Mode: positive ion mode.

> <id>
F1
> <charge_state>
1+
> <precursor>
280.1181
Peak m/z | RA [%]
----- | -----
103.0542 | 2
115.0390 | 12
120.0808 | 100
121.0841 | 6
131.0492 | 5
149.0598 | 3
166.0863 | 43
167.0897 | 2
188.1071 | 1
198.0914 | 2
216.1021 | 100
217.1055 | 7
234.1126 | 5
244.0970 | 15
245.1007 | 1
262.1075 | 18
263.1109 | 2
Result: Likely formula C14H17NO5 ([M+H]+, ion C14H18NO5+). Class: Carboxylic acids and derivatives. It comes off at 201 s.
Candidates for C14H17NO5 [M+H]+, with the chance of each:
- 5-[[(1S)-1-carboxy-2-phenylethyl]amino]-5-oxopentanoic acid, O=C(O)CCCC(=O)NC(Cc1ccccc1)C(=O)O: 0.14
- CC(CC(=O)NC(Cc1ccccc1)C(=O)O)C(=O)O (in silico): 0.04
- CC(CC(=O)O)C(=O)NC(Cc1ccccc1)C(=O)O (in silico): 0.04
- something else: 0.78

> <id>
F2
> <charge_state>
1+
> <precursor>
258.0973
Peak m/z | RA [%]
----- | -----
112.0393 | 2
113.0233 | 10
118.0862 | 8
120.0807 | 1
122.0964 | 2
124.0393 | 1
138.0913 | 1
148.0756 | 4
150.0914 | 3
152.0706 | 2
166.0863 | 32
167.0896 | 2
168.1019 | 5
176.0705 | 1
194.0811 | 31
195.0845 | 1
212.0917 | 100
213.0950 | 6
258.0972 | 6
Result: Composition C11H16NO6+; not identified further. Class: Carboxylic acids and derivatives. It comes off at 208 s.

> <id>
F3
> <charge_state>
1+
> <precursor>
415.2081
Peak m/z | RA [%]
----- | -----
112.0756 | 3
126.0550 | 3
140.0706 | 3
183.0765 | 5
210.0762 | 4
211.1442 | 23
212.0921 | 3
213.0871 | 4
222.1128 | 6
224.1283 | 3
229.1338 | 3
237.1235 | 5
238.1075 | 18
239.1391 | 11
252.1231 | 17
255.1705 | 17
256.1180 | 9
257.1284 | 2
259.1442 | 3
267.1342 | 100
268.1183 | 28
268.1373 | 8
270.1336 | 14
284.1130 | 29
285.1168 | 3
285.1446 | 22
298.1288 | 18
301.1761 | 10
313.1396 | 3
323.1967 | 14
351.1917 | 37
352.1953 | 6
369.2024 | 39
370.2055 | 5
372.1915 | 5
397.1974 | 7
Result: Peaks explained: 369.2024 C18H29N2O6+, 351.1917 C18H27N2O5+, 284.1130 C13H18NO6+, 268.1183 C13H18NO5+, 267.1342 C13H19N2O4+, 211.1442 C11H19N2O2+. Likely formula C19H30N2O8 ([M+H]+, ion C19H31N2O8+). It comes off at 209 s.

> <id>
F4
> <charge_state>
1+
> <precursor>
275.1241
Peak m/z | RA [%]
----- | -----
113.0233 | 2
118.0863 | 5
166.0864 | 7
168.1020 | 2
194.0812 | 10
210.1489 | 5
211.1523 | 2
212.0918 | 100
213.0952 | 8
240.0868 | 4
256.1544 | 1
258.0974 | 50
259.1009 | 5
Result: Likely formula C11H15NO6 ([M+NH4]+, ion C11H19N2O6+). Class: Carboxylic acids and derivatives. It comes off at 213 s.
Candidates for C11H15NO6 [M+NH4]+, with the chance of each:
- CC(C)C(NC(=O)C(O)=CC=CC(=O)O)C(=O)O (in silico): 0.12
- something else: 0.88

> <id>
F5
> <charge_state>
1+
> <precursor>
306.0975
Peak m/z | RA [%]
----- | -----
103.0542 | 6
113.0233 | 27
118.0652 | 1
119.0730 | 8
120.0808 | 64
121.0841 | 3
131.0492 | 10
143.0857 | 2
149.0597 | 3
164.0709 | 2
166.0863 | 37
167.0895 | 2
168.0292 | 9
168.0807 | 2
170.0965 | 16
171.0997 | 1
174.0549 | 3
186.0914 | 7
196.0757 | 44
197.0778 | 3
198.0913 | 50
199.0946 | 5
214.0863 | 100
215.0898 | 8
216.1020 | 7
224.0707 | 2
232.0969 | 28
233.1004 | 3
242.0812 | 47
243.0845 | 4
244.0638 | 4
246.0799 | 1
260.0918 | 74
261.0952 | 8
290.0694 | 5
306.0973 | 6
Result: Fragments: 260.0918 C14H14NO4+, 214.0863 C13H12NO2+, 198.0913 C13H12NO+, 120.0808 C8H10N+. Composition C15H16NO6+; not identified further. Class: Carboxylic acids and derivatives. It comes off at 204 s.

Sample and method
Species: Streptomyces sp. CF386
Mass spectrometer: Q Exactive
Extract: methanol-water (1:1)
Material: culture supernatant
Medium: R2A
Method: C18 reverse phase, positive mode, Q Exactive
Strain: Streptomyces sp. CF386
Title: Populus trees 153 microbial isolates
